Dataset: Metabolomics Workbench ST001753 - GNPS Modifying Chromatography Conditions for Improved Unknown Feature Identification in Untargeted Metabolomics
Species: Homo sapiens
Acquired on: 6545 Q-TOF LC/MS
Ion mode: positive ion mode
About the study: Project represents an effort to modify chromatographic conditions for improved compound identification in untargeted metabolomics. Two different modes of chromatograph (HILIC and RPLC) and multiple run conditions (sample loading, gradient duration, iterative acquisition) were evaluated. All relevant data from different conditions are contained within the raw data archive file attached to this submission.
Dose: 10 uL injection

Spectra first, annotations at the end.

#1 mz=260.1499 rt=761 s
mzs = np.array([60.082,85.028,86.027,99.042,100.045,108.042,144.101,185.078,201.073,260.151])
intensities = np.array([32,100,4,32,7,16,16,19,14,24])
ion = ["","C4H5O2+","","","","","C7H14NO2+","","","C12H22NO5+ (precursor)"]
#2 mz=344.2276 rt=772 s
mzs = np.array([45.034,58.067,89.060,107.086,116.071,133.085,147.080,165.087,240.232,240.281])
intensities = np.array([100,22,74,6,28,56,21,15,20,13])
ion = ["C2H5O+","","C4H9O2+","C8H11+","","","C10H11O+","","",""]
#3 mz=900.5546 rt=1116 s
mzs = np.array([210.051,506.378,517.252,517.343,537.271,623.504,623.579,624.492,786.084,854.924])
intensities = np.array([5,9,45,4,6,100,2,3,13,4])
ion = ["C6H13NO5P+","","","","C28H41O10+","","","","",""]

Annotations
1 (260.1499): [M+H]+ of CAR 5:1;O, C12H21NO5 (rule-based lipid annotation).
2 (344.2276): Ion formula C14H34NO8+; adduct and structure open. Class: Organooxygen compounds.
3 (900.5546): Level 4: C47H83NO13P+.
